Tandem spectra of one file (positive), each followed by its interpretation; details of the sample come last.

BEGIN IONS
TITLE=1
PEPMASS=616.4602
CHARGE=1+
89.060 100 C4H9O2+
133.086 55 C6H13O3+
85.101 18 C6H13+
71.086 16 C5H11+
57.070 14 C4H9+
177.112 10 C8H17O4+
87.044 8 C4H7O2+
73.065 4
117.091 3
447.344 3
131.070 3
99.117 2
141.163 2
END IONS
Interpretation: Ion C30H66NO11+, likely [M+NH4]+ of C30H62O11; structure open. Likely class: Organooxygen compounds. Eluted at 7.2 min.
Ranked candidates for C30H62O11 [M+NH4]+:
CCCCCCCCCCOCCOCCOCCOCCOCCOCCOCCOCCOCCOCCO (0.46)
other (0.54)

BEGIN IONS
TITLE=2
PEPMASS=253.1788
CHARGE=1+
235.169 100 C15H23O2+ loss of H2O
253.179 78 C15H25O3+ precursor
193.159 36 C13H21O+ loss of C2H4O2
191.143 22 C13H19O+ loss of C2H6O2
99.080 20 C6H11O+
175.148 18 C13H19+ loss of C2H6O3
137.096 17 C9H13O+
207.174 16 C14H23O+ loss of CH2O2
151.112 16 C10H15O+
133.101 16 C10H13+
71.086 15 C5H11+
189.164 12 C14H21+ loss of CH2O2 + H2O
119.085 11 C9H11+
217.159 11 C15H21O+ loss of 2 H2O
95.085 11 C7H11+
161.096 9
165.091 9 C10H13O2+ loss of C5H12O
109.101 8 C8H13+
END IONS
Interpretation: Composition C15H25O3+; not identified further. Eluted at 7.2 min.
Ranked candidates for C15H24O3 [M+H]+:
3-Methyl-5-pentyl-2-furanpentanoic acid, CCCCCc1cc(C)c(CCCCC(=O)O)o1 (0.25)
5-(4-methyl-5-pentylfuran-2-yl)pentanoic acid, CCCCCc1oc(CCCCC(=O)O)cc1C (0.04)
other (0.71)

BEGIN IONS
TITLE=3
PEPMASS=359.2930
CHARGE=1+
135.117 100 C10H15+
149.132 85 C11H17+
95.085 76 C7H11+
121.101 63 C9H13+
81.070 62 C6H9+
359.295 59 C24H39O2+ precursor
109.101 52 C8H13+
163.148 46 C12H19+
195.138 40 C12H19O2+
107.085 33 C8H11+
177.164 26 C13H21+
177.127 23 C12H17O+
181.122 22 C11H17O2+
123.117 20 C9H15+
249.185 20 C16H25O2+
189.164 18 C14H21+
93.070 18 C7H9+
263.200 17 C17H27O2+ loss of C7H12
END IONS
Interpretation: [M+H-H2O]+, C24H40O3, CC(CCC(=O)O)C1CCC2C3CCC4CC(O)CCC4(C)C3CCC12C, Lithocholic acid [level 2] No standard was run, so an isomer is possible. Class: Lipids and lipid-like molecules / Steroids and steroid derivatives. Eluted at 7.3 min.

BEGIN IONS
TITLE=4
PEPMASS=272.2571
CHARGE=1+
62.060 100 C2H8NO+
230.248 40 C14H32NO+ loss of C2H2O
272.258 14 C16H34NO2+ precursor
255.231 14 C16H31O2+ loss of NH3
254.248 11 C16H32NO+ loss of H2O
57.070 7 C4H9+
71.086 7 C5H11+
95.086 6 C7H11+
212.237 5 C14H30N+ loss of C2H4O2
81.070 4 C6H9+
85.101 4
109.101 3
69.070 3
87.044 2
113.071 2
END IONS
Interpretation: N-acylethanolamine; NAE 14:0; C16H33NO2; [M+H]+. Branching and the place of the chain on the backbone are not determined. Eluted at 7.3 min.

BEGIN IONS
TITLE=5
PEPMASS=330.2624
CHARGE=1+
76.039 100 C2H6NO2+
121.101 15 C9H13+
135.117 13 C10H15+
97.101 11 C7H13+
83.085 10 C6H11+
81.070 8 C6H9+
219.211 8 C16H27+
69.070 7 C5H9+
95.085 7 C7H11+
57.070 6 C4H9+
149.132 5 C11H17+
109.101 5 C8H13+
237.221 5 C16H29O+ loss of C2H7NO3
107.085 5 C8H11+
111.117 4 C8H15+
67.054 4 C5H7+
123.117 4 C9H15+
93.070 3 C7H9+
END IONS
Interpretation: [M+H]+ of 3-hydroxyhexadecanoyl glycine (C18H35NO4); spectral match. CCCCCCCCCCCCCC(O)CC(=O)NCC(=O)O Chain, branch and double-bond positions are not determined. Eluted at 7.3 min.

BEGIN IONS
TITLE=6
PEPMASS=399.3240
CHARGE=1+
399.326 100 C27H43O2+ precursor
95.085 59 C7H11+
175.148 50 C13H19+
135.117 49 C10H15+
147.117 46 C11H15+
215.179 45 C16H23+
161.132 44 C12H17+
81.070 44 C6H9+
201.164 41 C15H21+
149.133 38 C11H17+
121.101 37 C9H13+
189.163 35 C14H21+
109.101 32 C8H13+
203.179 31 C15H23+
163.148 30 C12H19+
107.085 28 C8H11+
257.226 28 C19H29+
243.210 24 C18H27+
END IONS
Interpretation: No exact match. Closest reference: ChenoDeoxyCholic acid, CC(CCC(=O)O)C1CCC2C3C(O)CC4CC(O)CCC4(C)C3CCC12C ([M+H-2H2O]+ 357.2788), shifted by +42.0470 (+C3H6). Ion formula C27H43O2+. Treat the relationship as a lead only. Eluted at 7.3 min.

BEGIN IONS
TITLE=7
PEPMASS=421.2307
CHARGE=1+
146.982 100 C2H5NaO4P+
421.232 88 C18H39NaO7P+ precursor
321.143 82 C12H27NaO6P+
221.055 30 C6H15NaO5P+
203.044 20 C6H13NaO4P+
121.065 6 C8H9O+
141.088 4 C6H14NaO2+
183.043 4
171.138 3
126.022 3
END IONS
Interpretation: Ion C18H39NaO7P+, likely [M+Na]+ of C18H39O7P; structure open. Likely class: Organic phosphoric acids and derivatives. Eluted at 7.4 min.
Ranked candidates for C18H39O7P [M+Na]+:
Tri(butoxyethyl)phosphate, CCCCOCCOP(=O)(OCCOCCCC)OCCOCCCC (0.17)
other (0.83)

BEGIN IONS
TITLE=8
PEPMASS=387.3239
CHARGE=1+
369.315 100 C26H41O+ loss of H2O
351.303 68 C26H39+ loss of 2 H2O
113.096 63 C7H13O+
135.117 57 C10H15+
257.226 46 C19H29+
161.132 38 C12H17+
189.163 37 C14H21+
147.117 35 C11H15+
121.101 33 C9H13+
197.081 31
243.210 31 C18H27+
149.132 30 C11H17+
95.085 29 C7H11+
109.101 29 C8H13+
187.148 28 C14H19+
133.101 28 C10H13+
81.070 27 C6H9+
175.148 26 C13H19+
END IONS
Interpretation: Composition C26H43O2+; not identified further. Likely class: Steroids and steroid derivatives. Eluted at 7.4 min.
Ranked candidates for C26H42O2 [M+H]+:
CC(=O)CCCC(C)C1CCC2C3CC=C4CC(O)CCC4(C)C3CCC12C (0.08)
CCC(=O)CCC(C)C1CCC2C3CC=C4CC(O)CCC4(C)C3CCC12C (0.06)
other (0.86)

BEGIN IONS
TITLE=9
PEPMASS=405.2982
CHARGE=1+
309.257 100 C23H33+ loss of C2H8O4
355.263 43 C24H35O2+ loss of CH6O2
145.101 33 C11H13+
337.252 24 C24H33O+ loss of CH8O3
369.277 18
215.180 17 C16H23+
149.132 12 C11H17+
319.240 10
213.164 9 C16H21+
201.164 9 C15H21+
199.148 8 C15H19+
95.085 8 C7H11+
147.117 8 C11H15+
373.273 7 C24H37O3+ loss of CH4O
245.153 7 C16H21O2+
107.086 7 C8H11+
133.101 6 C10H13+
109.101 6 C8H13+
END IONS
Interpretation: Putatively methyl (3alpha)-3-hydroxy-12-oxocholan-24-oate (C25H40O4, [M+H]+): COC(=O)CCC(C)C1CCC2C3CCC4CC(O)CCC4(C)C3CC(=O)C12C. Eluted at 7.4 min.

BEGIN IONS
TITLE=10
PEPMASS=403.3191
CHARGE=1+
113.096 100 C7H13O+
367.299 98 C26H39O+ loss of 2 H2O
201.164 70 C15H21+
175.148 63 C13H19+
161.132 62 C12H17+
283.263 60 C18H35O2+
349.287 59
147.117 59 C11H15+
109.101 54 C8H13+
85.065 53 C5H9O+
95.085 51 C7H11+
187.148 44 C14H19+
173.132 44 C13H17+
135.117 43 C10H15+
121.101 42 C9H13+
81.070 42 C6H9+
159.117 41 C12H15+
145.101 41 C11H13+
END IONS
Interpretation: Composition C26H43O3+; not identified further. Likely class: Steroids and steroid derivatives. Eluted at 7.5 min.
Ranked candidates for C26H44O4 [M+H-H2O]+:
CCC(=O)CCC(C)C1CCC2C3C(O)CC4CC(O)CCC4(C)C3CC(O)C12C (0.11)
other (0.89)

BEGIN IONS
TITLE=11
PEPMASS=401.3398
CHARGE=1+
365.320 100 C27H41+ loss of 2 H2O
95.085 58 C7H11+
383.331 54 C27H43O+ loss of H2O
109.101 42 C8H13+
283.241 33
81.070 29 C6H9+
161.132 26 C12H17+
401.341 25 C27H45O2+ precursor
69.070 25 C5H9+
159.117 24 C12H15+
147.117 23 C11H15+
107.085 22 C8H11+
149.132 20 C11H17+
121.101 19 C9H13+
133.101 19 C10H13+
135.117 19 C10H15+
257.226 18 C19H29+
123.117 15 C9H15+
END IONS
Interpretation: Composition C27H45O2+; not identified further. Likely class: Steroids and steroid derivatives. Eluted at 7.5 min.
Ranked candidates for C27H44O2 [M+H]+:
25-Hydroxytachysterol 3, CC1=C(C=CC2=CCCC3(C)C2CCC3C(C)CCCC(C)(C)O)CC(O)CC1 (0.20)
cholesta-5,7-dien-3beta,25-diol, CC(CCCC(C)(C)O)C1CCC2C3=CC=C4CC(O)CCC4(C)C3CCC21C (0.09)
cholesta-5,7-dien-3beta,24S-diol, CC(C)C(O)CCC(C)C1CCC2C3=CC=C4CC(O)CCC4(C)C3CCC21C (0.05)
CC(C)CC=CC(C)C1CCC2C3=CC(O)C4CC(O)CCC4(C)C3CCC21C (in silico) (0.03)
other (0.63)

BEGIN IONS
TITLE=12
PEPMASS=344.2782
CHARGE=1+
76.039 100 C2H6NO2+
121.101 11 C9H13+
83.086 11 C6H11+
135.117 11 C10H15+
81.070 10 C6H9+
95.086 10 C7H11+
97.101 9 C7H13+
149.133 7 C11H17+
233.226 7 C17H29+
69.070 7 C5H9+
71.086 5 C5H11+
109.101 5 C8H13+
57.070 5 C4H9+
163.148 3
107.085 3
297.892 3
97.065 3
93.070 3
END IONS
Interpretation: Composition C19H38NO4+; not identified further. Likely class: Carboxylic acids and derivatives. Eluted at 7.6 min.

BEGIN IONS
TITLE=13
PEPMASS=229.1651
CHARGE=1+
115.087 100 C5H11N2O+
116.952 14
163.965 12
164.985 9
117.960 7
169.885 7
187.999 7
77.962 6
211.820 6
119.975 6
79.990 5
END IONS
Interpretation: Composition C10H21N4O2+; not identified further. Eluted at 7.6 min.

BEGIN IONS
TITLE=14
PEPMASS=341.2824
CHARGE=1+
323.273 100 C24H35+ loss of H2O
341.283 68 C24H37O+ precursor
213.163 20 C16H21+
135.117 15 C10H15+
85.065 15 C5H9O+
227.179 13 C17H23+
159.117 13 C12H15+
95.085 11 C7H11+
149.132 10 C11H17+
187.148 10 C14H19+
109.101 10 C8H13+
241.194 10 C18H25+
147.117 9 C11H15+
81.070 9 C6H9+
121.101 9 C9H13+
161.132 8 C12H17+
175.148 8 C13H19+
201.164 7 C15H21+
END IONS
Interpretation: Composition C24H37O+; not identified further. Likely class: Steroids and steroid derivatives. Eluted at 7.7 min.

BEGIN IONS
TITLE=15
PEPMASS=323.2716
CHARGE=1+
323.273 100 C24H35+ precursor
213.163 24 C16H21+
187.148 14 C14H19+
135.117 11 C10H15+
227.179 10 C17H23+ loss of C7H12
229.195 8 C17H25+ loss of C7H10
109.101 8 C8H13+
161.132 8 C12H17+
159.117 8 C12H15+
95.085 8 C7H11+
81.070 7 C6H9+
215.179 7 C16H23+
201.163 7 C15H21+
107.085 7 C8H11+
199.148 6 C15H19+
121.101 6 C9H13+
241.195 5 C18H25+ loss of C6H10
147.117 5 C11H15+
END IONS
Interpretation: Composition C24H35+; not identified further. Eluted at 7.7 min.

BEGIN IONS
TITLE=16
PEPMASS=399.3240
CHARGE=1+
399.325 100 C27H43O2+ precursor
215.179 63 C16H23+
161.132 63 C12H17+
95.085 55 C7H11+
135.117 48 C10H15+
147.117 45 C11H15+
175.148 43 C13H19+
109.101 42 C8H13+
81.070 40 C6H9+
203.179 38 C15H23+
149.132 38 C11H17+
189.164 35 C14H21+
121.101 35 C9H13+
257.226 33 C19H29+
201.164 29 C15H21+
163.148 27 C12H19+
243.210 27 C18H27+
133.101 26 C10H13+
END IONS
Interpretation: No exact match. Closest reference: ChenoDeoxyCholic acid, CC(CCC(=O)O)C1CCC2C3C(O)CC4CC(O)CCC4(C)C3CCC12C ([M+H-2H2O]+ 357.2788), shifted by +42.0470 (+C3H6). That gives C27H43O2+. Eluted at 7.7 min.

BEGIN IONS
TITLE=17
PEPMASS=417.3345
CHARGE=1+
399.325 100 C27H43O2+ loss of H2O
149.133 83 C11H17+
95.085 72 C7H11+
161.132 52 C12H17+
109.101 52 C8H13+
175.148 49 C13H19+
147.117 49 C11H15+
81.070 48 C6H9+
107.086 48 C8H11+
135.117 43 C10H15+
121.101 42 C9H13+
163.148 39 C12H19+
215.179 36 C16H23+
189.164 29 C14H21+
249.185 27 C16H25O2+
133.101 26 C10H13+
237.185 25 C15H25O2+
243.210 24 C18H27+
END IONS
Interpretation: Composition C27H45O3+; not identified further. Likely class: Steroids and steroid derivatives. Eluted at 7.7 min.
Ranked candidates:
3beta,7beta-Dihydroxy-5beta-cholestan-26-oic acid, CC(CCCC(C)C1CCC2C3C(O)CC4CC(O)CCC4(C)C3CCC12C)C(=O)O as [M+H-H2O]+ (0.15)
3beta,12alpha-Dihydroxy-5beta-cholestan-26-oic acid, CC(CCCC(C)C1CCC2C3CCC4CC(O)CCC4(C)C3CC(O)C12C)C(=O)O as [M+H-H2O]+ (0.05)
3-hydroxy-5-cholestenoic acid, CC(CCCC(C)C1CCC2C3CC=C4CC(O)CCC4(C)C3CCC12C)C(=O)O as [M+H]+ (0.04)
other (0.76)

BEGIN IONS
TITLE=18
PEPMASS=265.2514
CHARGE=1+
265.252 100 C18H33O+ precursor
95.085 95 C7H11+
97.101 85 C7H13+
83.085 83 C6H11+
247.242 79 C18H31+ loss of H2O
69.070 78 C5H9+
81.070 72 C6H9+
135.117 70 C10H15+
121.101 62 C9H13+
109.101 61 C8H13+
149.132 50 C11H17+
111.117 37 C8H15+
67.054 33 C5H7+
57.070 31 C4H9+
123.117 31 C9H15+
163.148 31 C12H19+
107.085 30 C8H11+
55.055 25 C4H7+
END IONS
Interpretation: Lipid FA 18:1 (C18H34O2, [M+H-H2O]+), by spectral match. Double-bond position and branching are not determined. Class: fatty acid. Eluted at 7.7 min.

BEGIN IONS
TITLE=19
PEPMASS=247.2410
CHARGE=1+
247.242 100 C18H31+ precursor
121.101 61 C9H13+
135.117 59 C10H15+
149.132 48 C11H17+ loss of C7H14
95.085 37 C7H11+
81.070 33 C6H9+
163.148 32 C12H19+ loss of C6H12
107.085 29 C8H11+
109.101 26 C8H13+
177.164 24 C13H21+ loss of C5H10
93.070 21 C7H9+
67.054 15 C5H7+
191.179 15 C14H23+ loss of C4H8
123.117 13 C9H15+
83.085 11 C6H11+
69.070 11 C5H9+
79.054 8 C6H7+
151.148 7 C11H19+ loss of C7H12
END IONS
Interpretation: Composition C18H31+; not identified further. Eluted at 7.7 min.

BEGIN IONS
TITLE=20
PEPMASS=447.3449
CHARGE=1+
255.211 100 C19H27+
273.221 82 C19H29O+
159.118 8
419.364 7
347.176 6
301.145 6
260.308 6
67.953 5
END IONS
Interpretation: Ion C28H47O4+, likely [M+H]+ of C28H46O4; structure open. Eluted at 7.7 min.
Ranked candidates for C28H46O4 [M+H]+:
CC1C2C(CC3C4CCC5CC(O)CCC5(C)C4CCC32C)OC12CCC(C)(CO)CO2 (in silico) (0.14)
COC1CCC2(C)C(CCC3C2CCC2(C)C3CC3OC4(OCC(C)CC4O)C(C)C32)C1 (0.07)
COCC1C2C(CC3C4CC(O)C5CCCCC5(C)C4CCC32C)OC12CCC(C)CO2 (0.05)
COCC1C2C(CC3C4CCC5(O)CCCCC5(C)C4CCC32C)OC12CCC(C)CO2 (0.03)
other (0.71)

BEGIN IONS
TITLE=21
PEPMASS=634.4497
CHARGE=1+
89.060 100 C4H9O2+ (*CCOCCO)
133.086 64 C6H13O3+ (*CCOCCOCCO)
71.086 35 C5H11+ (*CCCCC)
291.232 30 C19H31O2+ (*CCOCCOc1ccc(CCCCCCCCC)cc1)
247.205 26 C17H27O+ (*CCOc1ccc(CCCCCCCCC)cc1)
85.101 23 C6H13+ (*CCCCCC)
87.044 19 C4H7O2+
121.065 18 C8H9O+
57.070 16 C4H9+ (*CCCC)
165.091 15 C10H13O2+
147.080 9 C10H11O+
177.112 8 C8H17O4+ (*CCOCCOCCOCCO)
131.070 5 C6H11O3+
149.096 4 C10H13O+
447.345 4
209.117 4 C12H17O3+
273.221 3 C19H29O+
163.112 3 C11H15O+
END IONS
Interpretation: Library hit: Nonoxynol-9; C33H60O10; [M+NH4]+; C(CCCC)CCCCc1ccc(OCCOCCOCCOCCOCCOCCOCCOCCOCCO)cc1. Eluted at 7.8 min.

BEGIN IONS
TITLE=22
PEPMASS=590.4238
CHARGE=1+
89.060 100
299.139 92
180.102 60 C10H14NO2+
133.086 59
71.086 35 C5H11+
300.142 32
291.232 29 C19H31O2+
247.206 27 C17H27O+
85.101 24 C6H13+
121.065 22 C8H9O+
165.091 22 C10H13O2+
57.070 15 C4H9+
87.044 14 C4H7O2+
181.105 11
303.169 11
177.112 10
465.221 9
147.080 9 C10H11O+
END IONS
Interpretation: Composition C31H60NO9+; not identified further. Eluted at 7.8 min.

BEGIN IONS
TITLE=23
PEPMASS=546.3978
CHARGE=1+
89.060 100
133.086 62
71.086 36 C5H11+
121.065 32 C8H9O+
291.231 32 C19H31O2+
247.205 27 C17H27O+
165.091 26 C10H13O2+
85.101 22 C6H13+
57.070 14 C4H9+
147.080 12 C10H11O+
87.044 8 C4H7O2+
177.112 7
209.117 7 C12H17O3+
148.004 3
149.096 3
END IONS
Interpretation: Ion C29H56NO8+, likely [M+NH4]+ of C29H52O8; structure open. Likely class: Phenol ethers. Eluted at 7.8 min.
Ranked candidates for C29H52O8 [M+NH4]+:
CCCCCCCCCc1ccc(OCCOCCOCCOCCOCCOCCOCCO)cc1 (0.49)
CCCCCCC(C)(C)c1ccc(OCCOCCOCCOCCOCCOCCOCCO)cc1 (0.06)
CCC(C)CCC(CC)c1ccc(OCCOCCOCCOCCOCCOCCOCCO)cc1 (0.05)
CC(C)CCCCCCc1ccc(OCCOCCOCCOCCOCCOCCOCCO)cc1 (0.03)
other (0.37)

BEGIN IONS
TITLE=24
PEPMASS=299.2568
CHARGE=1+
57.070 100 C4H9+
127.112 77 C8H15O+
83.085 73 C6H11+
109.101 57 C8H13+
69.070 50 C5H9+
97.101 47 C7H13+
189.017 46
121.101 42 C9H13+
95.085 41 C7H11+
81.070 41 C6H9+
113.071 32
111.117 26 C8H15+
123.117 24 C9H15+
67.054 23 C5H7+
235.022 22
133.101 21 C10H13+
203.069 21
119.086 19 C9H11+
END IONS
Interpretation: Composition C18H35O3+; not identified further. Likely class: Fatty Acyls. Eluted at 7.9 min.

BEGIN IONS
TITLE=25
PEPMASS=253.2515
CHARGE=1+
71.086 100 C5H11+
57.070 91 C4H9+
141.127 73 C9H17O+
81.070 67 C6H9+
123.117 44 C9H15+
95.085 35 C7H11+
67.054 32 C5H7+
109.101 31 C8H13+
97.101 18 C7H13+
83.085 17 C6H11+
69.070 16 C5H9+
55.055 9 C4H7+
113.071 9
73.065 7 C4H9O+
253.252 7 C17H33O+ precursor
111.117 6 C8H15+
235.242 6 C17H31+ loss of H2O
171.021 6
END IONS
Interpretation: Composition C17H33O+; not identified further. Likely class: Fatty Acyls. Eluted at 7.9 min.

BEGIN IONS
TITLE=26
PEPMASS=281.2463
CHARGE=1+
81.070 100 C6H9+
71.086 98 C5H11+
57.070 95 C4H9+
141.127 57 C9H17O+
67.054 48 C5H7+
107.085 48 C8H11+
123.117 46 C9H15+
95.085 46 C7H11+
69.070 40 C5H9+
97.101 36 C7H13+
83.085 35 C6H11+
109.101 32 C8H13+
133.101 25 C10H13+
79.054 22 C6H7+
217.050 22
55.055 19 C4H7+
119.085 16 C9H11+
245.226 15 C18H29+ loss of 2 H2O
END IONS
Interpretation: Composition C18H33O2+; not identified further. Likely class: Fatty Acyls. Eluted at 7.9 min.

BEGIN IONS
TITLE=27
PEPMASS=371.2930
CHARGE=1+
371.294 100 C25H39O2+ precursor
135.117 52 C10H15+
215.179 47 C16H23+
149.132 45 C11H17+
109.101 41 C8H13+
95.085 38 C7H11+
161.132 36 C12H17+
147.117 35 C11H15+
81.070 35 C6H9+
261.185 35 C17H25O2+
121.101 33 C9H13+
107.085 28 C8H11+
175.148 28 C13H19+
235.169 27 C15H23O2+
339.268 25 C24H35O+ loss of CH4O
133.101 25 C10H13+
321.258 25 C24H33+ loss of CH6O2
229.195 25 C17H25+
END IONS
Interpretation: Composition C25H39O2+; not identified further. Likely class: Steroids and steroid derivatives. Eluted at 7.9 min.

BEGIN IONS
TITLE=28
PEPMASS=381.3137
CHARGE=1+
381.315 100 C27H41O+ precursor
363.304 37 C27H39+ loss of H2O
255.210 27 C19H27+
283.241 22 C21H31+ loss of C6H10O
241.195 16 C18H25+
109.101 15 C8H13+
81.070 14 C6H9+
95.086 13 C7H11+
227.180 9 C17H23+
213.164 8 C16H21+
135.117 8 C10H15+
145.102 8 C11H13+
107.086 7 C8H11+
253.196 7 C19H25+
269.227 7
149.132 7 C11H17+
201.164 4 C15H21+
121.102 4 C9H13+
END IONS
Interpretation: Composition C27H41O+; not identified further. Likely class: Steroids and steroid derivatives. Eluted at 7.9 min.

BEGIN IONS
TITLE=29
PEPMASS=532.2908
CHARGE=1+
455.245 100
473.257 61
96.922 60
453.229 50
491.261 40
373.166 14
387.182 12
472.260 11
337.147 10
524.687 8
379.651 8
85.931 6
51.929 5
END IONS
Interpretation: Unassigned. Eluted at 7.9 min.

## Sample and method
Species: Panthera tigris
Mass spectrometer: Q Exactive
Study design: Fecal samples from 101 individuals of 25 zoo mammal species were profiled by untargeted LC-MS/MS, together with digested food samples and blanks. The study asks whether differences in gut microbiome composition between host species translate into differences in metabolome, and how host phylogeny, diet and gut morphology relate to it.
Extract: 50% methanol
Material: feces
Method: LC-MS/MS, Q Exactive, DDA
Project: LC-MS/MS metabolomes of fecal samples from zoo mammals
